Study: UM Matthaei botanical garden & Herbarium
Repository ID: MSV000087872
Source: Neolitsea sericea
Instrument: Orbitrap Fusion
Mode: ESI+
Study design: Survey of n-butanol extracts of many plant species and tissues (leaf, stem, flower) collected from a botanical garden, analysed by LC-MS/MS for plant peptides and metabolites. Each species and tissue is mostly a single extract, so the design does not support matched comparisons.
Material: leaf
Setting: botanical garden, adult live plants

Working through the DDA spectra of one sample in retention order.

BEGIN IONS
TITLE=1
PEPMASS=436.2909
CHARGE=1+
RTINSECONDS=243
109.101 4
119.086 9 C9H11+
121.101 23 C9H13+
123.117 57 C9H15+
133.101 6 C10H13+
135.117 7 C10H15+
137.133 7 C10H17+
149.133 3
175.148 56 C13H19+
193.124 3
193.159 61 C13H21O+
211.169 55 C13H23O2+
229.145 4
229.180 100 C13H25O3+
END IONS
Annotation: Formula only (level 4): C21H38O8, [M+NH4]+.

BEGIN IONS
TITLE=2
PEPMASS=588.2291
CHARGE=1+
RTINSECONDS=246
137.060 9 C8H9O2+
153.018 58 C7H5O4+
161.060 14 C10H9O2+
167.070 16 C9H11O3+
171.029 14 C7H7O5+
181.086 19 C10H13O3+
189.091 30 C12H13O2+
191.070 9 C11H11O3+
207.102 100 C12H15O3+
209.081 20 C11H13O4+
257.139 16 C13H21O5+
297.060 10 C13H13O8+
315.071 24 C13H15O9+
361.164 22 C20H25O6+
END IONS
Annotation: Ion C26H38NO14+, likely [M+NH4]+ of C26H34O14; structure open.
Chance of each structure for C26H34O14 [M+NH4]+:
  COc1cc(CCCO)ccc1OC(CO)COC1OC(COC(=O)c2cc(O)c(O)c(O)c2)C(O)C(O)C1O (in silico) (15%)
  something else (85%)

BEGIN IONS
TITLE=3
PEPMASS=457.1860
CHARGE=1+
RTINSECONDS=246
69.034 12 C4H5O+
111.044 31 C6H7O2+
131.049 25 C9H7O+
137.060 40 C8H9O2+
161.060 37 C10H9O2+
162.068 21 C10H10O2+•
163.075 31 C10H11O2+
205.086 14 C12H13O3+
217.086 13 C13H13O3+
285.112 45 C17H17O4+
297.112 100 C18H17O4+
311.128 11 C19H19O4+
315.123 27 C18H19O5+
323.127 19 C20H19O4+
END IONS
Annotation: Composition C25H29O8+; not identified further.

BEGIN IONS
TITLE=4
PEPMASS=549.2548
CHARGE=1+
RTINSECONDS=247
85.029 87 C4H5O2+
97.029 27 C5H5O2+
123.081 18 C8H11O+
127.039 46 C6H7O3+
145.049 76 C6H9O4+
151.075 88 C9H11O2+
163.112 26 C11H15O+
181.122 14 C11H17O2+
189.128 19 C13H17O+
207.138 100 C13H19O2+
209.153 12 C13H21O2+
225.149 19 C13H21O3+
387.201 13 C19H31O8+
549.253 46 C25H41O13+ (precursor)
END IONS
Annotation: Composition C25H41O13+; not identified further.

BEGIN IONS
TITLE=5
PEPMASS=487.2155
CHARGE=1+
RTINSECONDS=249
153.018 1
333.079 33 C11H18NaO10+
335.095 17 C11H20NaO10+
487.215 100 C21H36NaO11+ (precursor)
END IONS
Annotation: Ion C21H36NaO11+, likely [M+Na]+ of C21H36O11; structure open. Class: Fatty Acyls.
Chance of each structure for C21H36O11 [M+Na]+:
  C=CC(C)(CCC=C(C)CO)OC1OC(COC2OCC(O)C(O)C2O)C(O)C(O)C1O (10%)
  C=CC(C)(CCC=C(C)CO)OC1OC(COC2OCC(O)(CO)C2O)C(O)C(O)C1O (5%)
  something else (85%)

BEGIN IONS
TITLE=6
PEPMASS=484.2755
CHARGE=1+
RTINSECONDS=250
73.029 7 C3H5O2+
81.070 77 C6H9+
85.029 17 C4H5O2+
95.086 17 C7H11+
97.029 10 C5H5O2+
115.039 10 C5H7O3+
127.039 10 C6H7O3+
133.050 23 C5H9O4+
137.132 100 C10H17+
145.049 26 C6H9O4+
155.143 7 C10H19O+
163.060 14 C6H11O5+
259.080 6
295.103 5 C11H19O9+
END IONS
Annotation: Ion C21H42NO11+, likely [M+NH4]+ of C21H38O11; structure open.

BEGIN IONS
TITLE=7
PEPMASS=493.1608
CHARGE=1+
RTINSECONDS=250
130.065 9 C9H8N+
203.081 40 C11H11N2O2+
252.066 8 C15H10NO3+
278.081 19 C17H12NO3+
295.108 21 C17H15N2O3+
324.087 30 C18H14NO5+
341.113 100 C18H17N2O5+
398.102 10 C24H16NO5+ (loss of C2H9NO3)
416.113 14 C24H18NO6+ (loss of C2H7NO2)
430.128 8 C25H20NO6+ (loss of CH5NO2)
458.123 13 C26H20NO7+ (loss of H2O + NH3)
475.150 5 C26H23N2O7+ (loss of H2O)
476.134 17 C26H22NO8+ (loss of NH3)
493.159 6 C26H25N2O8+ (precursor)
END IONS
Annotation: Ion C26H25N2O8+, likely [M+H]+ of C26H24N2O8; structure open.

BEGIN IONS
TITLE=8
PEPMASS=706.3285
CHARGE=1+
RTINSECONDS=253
95.086 4 C7H11+
99.081 4 C6H11O+
107.086 6 C8H11+
121.101 11 C9H13+
127.039 5 C6H7O3+
135.117 4
153.018 98 C7H5O4+
171.029 27 C7H7O5+
177.164 83 C13H21+
195.174 15 C13H23O+
213.185 19 C13H25O2+
279.050 4
297.060 17 C13H13O8+
315.071 100 C13H15O9+
END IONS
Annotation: Ion C32H52NO16+, likely [M+NH4]+ of C32H48O16; structure open.

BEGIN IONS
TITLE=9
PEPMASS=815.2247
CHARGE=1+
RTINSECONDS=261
69.034 6 C4H5O+
83.050 4
85.029 5 C4H5O2+
87.045 2 C4H7O2+
111.044 4 C6H7O2+
129.055 20
145.050 2 C6H9O4+
189.076 11 C8H13O5+
303.050 100 C15H11O7+
END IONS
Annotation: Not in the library, but it fragments like Quercetin 3-sophorotrioside (O=c1c(OC2OC(CO)C(O)C(O)C2OC2OC(CO)C(O)C(O)C2OC2OC(CO)C(O)C(O)C2O)c(-c2ccc(O)c(O)c2)oc2cc(O)cc(O)c12) offset by +26.0157 = +C2H2. Formula C35H42O22, [M+H]+. Treat the relationship as a lead only.

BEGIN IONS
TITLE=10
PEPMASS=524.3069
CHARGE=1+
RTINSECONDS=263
73.029 2
85.029 6 C4H5O2+
95.086 4 C7H11+
97.029 5 C5H5O2+
99.081 8 C6H11O+
107.086 3
115.039 3
121.101 8 C9H13+
127.039 3
133.050 6 C5H9O4+
145.049 5 C6H9O4+
177.164 100 C13H21+
195.174 24 C13H23O+
213.185 44 C13H25O2+
END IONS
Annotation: Ion C24H46NO11+, likely [M+NH4]+ of C24H42O11; structure open.

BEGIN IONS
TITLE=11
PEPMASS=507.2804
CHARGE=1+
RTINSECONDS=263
73.029 2
85.029 8 C4H5O2+
95.086 5 C7H11+
97.029 5 C5H5O2+
99.081 9 C6H11O+
107.086 4 C8H11+
115.039 3
121.101 11 C9H13+
127.039 4 C6H7O3+
133.050 6 C5H9O4+
145.050 6 C6H9O4+
177.164 100 C13H21+
195.174 23 C13H23O+
213.185 30 C13H25O2+
END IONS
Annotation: Composition C24H43O11+; not identified further.

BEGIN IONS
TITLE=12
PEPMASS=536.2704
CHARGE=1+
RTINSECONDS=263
69.034 4 C4H5O+
85.029 4 C4H5O2+
87.045 8 C4H7O2+
97.029 9 C5H5O2+
115.039 25 C5H7O3+
123.081 100 C8H11O+
133.050 27 C5H9O4+
145.049 2
151.112 4 C10H15O+
181.122 24 C11H17O2+
207.138 10 C13H19O2+
225.148 55 C13H21O3+
482.117 2
END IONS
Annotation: Ion C24H42NO12+, likely [M+NH4]+ of C24H38O12; structure open.

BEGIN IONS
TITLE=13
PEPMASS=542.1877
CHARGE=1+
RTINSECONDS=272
85.029 3
97.029 4 C5H5O2+
109.029 2
127.039 6 C6H7O3+
137.060 5 C8H9O2+
145.049 2
153.018 100 C7H5O4+
163.075 5 C10H11O2+
171.029 22 C7H7O5+
177.091 4 C11H13O2+
221.116 3
297.060 18 C13H13O8+
315.071 29 C13H15O9+
END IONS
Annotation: Ion C24H32NO13+, likely [M+NH4]+ of C24H28O13; structure open.

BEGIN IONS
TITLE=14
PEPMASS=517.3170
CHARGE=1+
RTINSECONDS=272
135.080 20 C9H11O+
159.117 29 C12H15+
161.132 55 C12H17+
175.112 17 C12H15O+
203.143 29 C14H19O+
231.138 55 C15H19O2+
249.148 100 C15H21O3+
271.169 23 C18H23O2+
435.290 23 C29H39O3+ (loss of CH6O4)
453.300 31 C29H41O4+ (loss of CH2O2 + H2O)
463.283 31
471.308 16
481.295 79 C30H41O5+ (loss of 2 H2O)
499.305 56 C30H43O6+ (loss of H2O)
END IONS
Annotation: Composition C30H45O7+; not identified further.

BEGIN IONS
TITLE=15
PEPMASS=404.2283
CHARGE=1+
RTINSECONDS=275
123.081 100 C8H11O+
151.112 8 C10H15O+
181.122 21 C11H17O2+
207.138 8 C13H19O2+
225.148 45 C13H21O3+
END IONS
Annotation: Ion C19H34NO8+, likely [M+NH4]+ of C19H30O8; structure open.
Chance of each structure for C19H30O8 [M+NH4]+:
  CC1=CC(=O)CC(C)(C)C1C1OC1C(C)OC1OC(CO)C(O)C(O)C1O (in silico) (7%)
  CC(=O)CCC1=C(C)C(=O)C(OC2OC(CO)C(O)C(O)C2O)CC1(C)C (6%)
  something else (87%)

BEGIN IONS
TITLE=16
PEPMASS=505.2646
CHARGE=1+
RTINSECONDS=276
73.029 13 C3H5O2+
85.029 17 C4H5O2+
97.029 11 C5H5O2+
99.081 100 C6H11O+
109.102 14 C8H13+
115.039 19 C5H7O3+
119.086 9 C9H11+
133.050 26 C5H9O4+
135.117 25 C10H15+
145.050 8 C6H9O4+
155.107 15 C9H15O2+
175.148 19 C13H19+
193.159 63 C13H21O+
211.169 93 C13H23O2+
END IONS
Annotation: Composition C24H41O11+; not identified further.

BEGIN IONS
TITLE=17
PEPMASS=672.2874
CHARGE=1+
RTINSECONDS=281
71.050 14 C4H7O+
85.029 33 C4H5O2+
111.044 7 C6H7O2+
129.055 19 C6H9O3+
131.049 27 C9H7O+
137.060 17 C8H9O2+
147.065 8 C6H11O4+
163.075 100 C10H11O2+
175.076 6 C11H11O2+
193.086 25 C11H13O3+
217.086 8 C13H13O3+
297.112 9 C18H17O4+
317.139 16 C18H21O5+
439.176 6
END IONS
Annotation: Ion C31H46NO15+, likely [M+NH4]+ of C31H42O15; structure open.

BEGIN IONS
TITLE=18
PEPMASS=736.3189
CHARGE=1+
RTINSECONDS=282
137.060 11 C8H9O2+
161.059 4 C10H9O2+
189.090 14 C12H13O2+
201.092 4
207.102 10 C12H15O3+
219.102 100 C13H15O3+
219.123 6 C10H19O5+
297.112 10 C18H17O4+
311.128 4
329.138 8 C19H21O5+
341.138 5 C20H21O5+
355.154 7 C21H23O5+
367.151 4
397.164 4 C23H25O6+
END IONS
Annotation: Ion C36H50NO15+, likely [M+NH4]+ of C36H46O15; structure open.

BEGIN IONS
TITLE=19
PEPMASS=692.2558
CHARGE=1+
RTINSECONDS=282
137.060 8 C8H9O2+
151.075 12 C9H11O2+
153.018 100 C7H5O4+
163.075 8 C10H11O2+
171.029 21 C7H7O5+
177.091 11 C11H13O2+
189.092 6 C12H13O2+
285.061 7 C12H13O8+
287.128 14 C17H19O4+
297.061 21 C13H13O8+
313.144 14 C19H21O4+
315.071 28 C13H15O9+
331.154 36 C19H23O5+
343.154 6 C20H23O5+
END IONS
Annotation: Ion C33H42NO15+, likely [M+NH4]+ of C33H38O15; structure open. Class: 2-arylbenzofuran flavonoids.

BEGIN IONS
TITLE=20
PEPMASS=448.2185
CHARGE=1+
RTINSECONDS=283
57.034 5 C3H5O+
73.029 9 C3H5O2+
85.029 23 C4H5O2+
97.029 13 C5H5O2+
115.039 15 C5H7O3+
127.039 10 C6H7O3+
132.065 4
133.050 26 C5H9O4+
137.096 100 C9H13O+
145.049 16 C6H9O4+
150.076 6 C5H12NO4+
161.096 5 C11H13O+
173.096 4
233.117 3
END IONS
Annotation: Ion C20H34NO10+, likely [M+NH4]+ of C20H30O10; structure open.

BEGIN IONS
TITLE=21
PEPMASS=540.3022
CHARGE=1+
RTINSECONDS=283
115.039 9 C5H7O3+
133.050 11 C5H9O4+
137.060 11 C8H9O2+
151.075 12 C9H11O2+
163.075 61 C10H11O2+
175.148 23 C13H19+
177.091 100 C11H13O2+
193.159 41 C13H21O+
211.169 73 C13H23O2+
221.117 39 C13H17O3+
287.127 15 C17H19O4+
313.143 16
331.154 48
343.154 6
END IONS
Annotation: Ion C24H46NO12+, likely [M+NH4]+ of C24H42O12; structure open.

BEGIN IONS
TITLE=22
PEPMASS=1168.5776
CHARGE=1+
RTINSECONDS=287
85.029 23 C4H5O2+
91.039 17 C3H7O3+
97.029 13 C5H5O2+
127.039 25 C6H7O3+
141.018 35 C6H5O4+
145.050 46 C6H9O4+
159.029 14 C6H7O5+
163.060 100 C6H11O5+
191.179 12 C14H23+
321.081 14 C12H17O10+
339.092 21 C12H19O11+
425.341 6 C29H45O2+
453.337 12 C30H45O3+
471.348 23 C30H47O4+
END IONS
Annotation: Ion C54H90NO26+, likely [M+NH4]+ of C54H86O26; structure open.

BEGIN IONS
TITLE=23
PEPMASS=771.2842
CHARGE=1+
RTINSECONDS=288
161.120 3
176.001 3
185.043 3
201.036 4
203.052 14 C6H12NaO6+
372.161 3
381.120 3
412.149 18 C21H25NaO7+•
413.160 14 C23H25O7+
498.446 3
561.210 32 C30H34NaO9+
591.222 10 C31H36NaO10+
668.757 3
771.283 100 C37H48NaO16+ (precursor)
END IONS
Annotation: Ion C37H48NaO16+, likely [M+Na]+ of C37H48O16; structure open.
Chance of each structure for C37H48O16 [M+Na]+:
  COc1cc(C(OC2OC(CO)C(O)C(O)C2O)C(CO)Oc2c(OC)cc(C3Oc4c(OC)cc(CCCO)cc4C3CO)cc2OC)ccc1O (in silico) (11%)
  COc1cc(C(O)C(COC2OC(CO)C(O)C(O)C2O)Oc2c(OC)cc(C3Oc4c(OC)cc(CCCO)cc4C3CO)cc2OC)ccc1O (in silico) (4%)
  COc1cc(CC2COC(c3cc(OC)c(OC(CO)C(OC4OC(CO)C(O)C(O)C4O)c4ccc(O)c(OC)c4)c(OC)c3)C2CO)ccc1O (in silico) (3%)
  something else (82%)

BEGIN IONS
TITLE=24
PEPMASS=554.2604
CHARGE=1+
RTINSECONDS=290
71.050 28 C4H7O+
85.029 61 C4H5O2+
129.055 44 C6H9O3+
146.081 23
147.065 21 C6H11O4+
164.092 53 C6H14NO4+
167.070 41 C9H11O3+
177.091 31 C11H13O2+
181.086 22 C10H13O3+
189.091 20 C12H13O2+
193.086 19 C11H13O3+
317.138 13 C18H21O5+
343.152 19
361.164 100 C20H25O6+
END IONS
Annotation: Composition C27H40NO11+; not identified further. Class: 2-arylbenzofuran flavonoids.

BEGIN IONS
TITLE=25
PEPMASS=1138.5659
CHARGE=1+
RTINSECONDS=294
85.029 21 C4H5O2+
91.040 18 C3H7O3+
97.029 15 C5H5O2+
127.039 27 C6H7O3+
141.018 30 C6H5O4+
145.049 41 C6H9O4+
159.029 12 C6H7O5+
163.060 100 C6H11O5+
285.060 5 C12H13O8+
321.081 11 C12H17O10+
339.092 18 C12H19O11+
405.314 5 C29H41O+
423.325 43 C29H43O2+
441.336 20 C29H45O3+
END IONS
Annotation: Ion C53H88NO25+, likely [M+NH4]+ of C53H84O25; structure open.

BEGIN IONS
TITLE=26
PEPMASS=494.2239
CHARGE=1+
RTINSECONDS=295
117.055 7 C5H9O3+
121.102 2
149.097 4 C10H13O+
157.086 5 C8H13O3+
163.112 7 C11H15O+
167.107 2
169.086 3
191.106 11 C12H15O2+
209.118 5 C12H17O3+
227.128 5 C12H19O4+
265.143 5 C15H21O4+
283.154 100 C15H23O5+
301.164 15
END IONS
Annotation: Ion C21H36NO12+, likely [M+NH4]+ of C21H32O12; structure open.

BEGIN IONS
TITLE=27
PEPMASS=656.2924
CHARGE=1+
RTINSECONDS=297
69.034 20 C4H5O+
85.029 18 C4H5O2+
87.045 31 C4H7O2+
97.029 44 C5H5O2+
115.039 82 C5H7O3+
133.050 78 C5H9O4+
133.065 28 C9H9O+
137.060 100 C8H9O2+
163.075 53 C10H11O2+
189.091 12 C12H13O2+
219.102 14 C13H15O3+
295.133 40 C19H19O3+
327.159 79 C20H23O4+
345.170 13 C20H25O5+
END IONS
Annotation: Ion C31H46NO14+, likely [M+NH4]+ of C31H42O14; structure open.

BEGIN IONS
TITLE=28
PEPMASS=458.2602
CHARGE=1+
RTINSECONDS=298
57.034 8 C3H5O+
63.045 46 C2H7O2+
69.034 6 C4H5O+
73.029 15 C3H5O2+
85.029 29 C4H5O2+
85.102 32 C6H13+
97.029 21 C5H5O2+
115.039 22 C5H7O3+
127.039 13 C6H7O3+
133.050 32 C5H9O4+
145.050 23 C6H9O4+
147.138 100 C8H19O2+
163.060 4 C6H11O5+
241.071 5 C11H13O6+
END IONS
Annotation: Ion C19H40NO11+, likely [M+NH4]+ of C19H36O11; structure open.

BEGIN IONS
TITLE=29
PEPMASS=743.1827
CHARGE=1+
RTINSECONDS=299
73.029 8 C3H5O2+
115.039 3
127.039 5 C6H7O3+
147.044 100 C9H7O2+
165.055 7 C9H9O3+
261.076 4
291.087 7 C15H15O6+
303.050 45 C15H11O7+
309.097 12 C15H17O7+
END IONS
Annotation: Composition C35H35O18+; not identified further. Class: Flavonoids.

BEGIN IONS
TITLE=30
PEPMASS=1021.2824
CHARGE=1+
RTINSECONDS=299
73.029 8
85.029 6 C4H5O2+
97.029 4 C5H5O2+
103.040 3 C4H7O3+
115.039 8 C5H7O3+
129.055 5 C6H9O3+
147.044 100 C9H7O2+
149.045 8
165.055 7 C9H9O3+
261.076 3 C14H13O5+
279.087 3 C14H15O6+
291.086 10 C15H15O6+
303.050 41 C15H11O7+
309.097 35 C15H17O7+
END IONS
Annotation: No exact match. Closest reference: Camelliquercetiside A, CC1OC(OCC2OC(Oc3c(-c4ccc(O)c(O)c4)oc4cc(O)cc(O)c4c3=O)C(OC(=O)C=Cc3ccc(O)cc3)C(OC3OCC(O)C(O)C3O)C2O)C(O)C(OC2OC(CO)C(O)C(O)C2O)C1O ([M+H]+ 1051.2925), shifted by -30.0106 (-CH2O). Ion C46H53O26+, neutral C46H52O26. The formula is firmer than the structure.

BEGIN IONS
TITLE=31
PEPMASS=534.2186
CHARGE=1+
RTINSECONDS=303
71.050 8 C4H7O+
99.044 64 C5H7O2+
105.070 18 C8H9+
133.101 15 C10H13+
151.075 5 C9H11O2+
161.096 100 C11H13O+
163.112 31 C11H15O+
179.107 80 C11H15O2+
189.091 27 C12H13O2+
207.101 26 C12H15O3+
323.148 7 C17H23O6+
333.132 4
351.144 24 C18H23O7+
369.155 15 C18H25O8+
END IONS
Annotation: Best ion formula, uncertain: C23H36NO13+.

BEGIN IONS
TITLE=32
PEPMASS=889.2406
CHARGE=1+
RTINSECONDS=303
71.050 13 C4H7O+
73.029 4
85.029 24 C4H5O2+
115.039 4
129.055 13 C6H9O3+
147.044 100 C9H7O2+
147.065 5 C6H11O4+
163.039 4 C9H7O3+
165.055 4
231.065 8 C13H11O4+
273.076 6 C15H13O5+
291.086 27 C15H15O6+
303.050 31 C15H11O7+
309.097 39 C15H17O7+
END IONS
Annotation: Composition C41H45O22+; not identified further. Class: Flavonoids.

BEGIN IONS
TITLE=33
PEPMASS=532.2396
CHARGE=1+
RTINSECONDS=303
109.029 2
123.117 10 C9H15+
127.039 5 C6H7O3+
147.117 6 C11H15+
153.018 100 C7H5O4+
165.127 12 C11H17O+
171.029 23 C7H7O5+
183.138 14 C11H19O2+
201.148 9 C11H21O3+
279.050 3
297.061 9 C13H13O8+
315.071 90 C13H15O9+
END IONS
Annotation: Ion C24H38NO12+, likely [M+NH4]+ of C24H34O12; structure open.
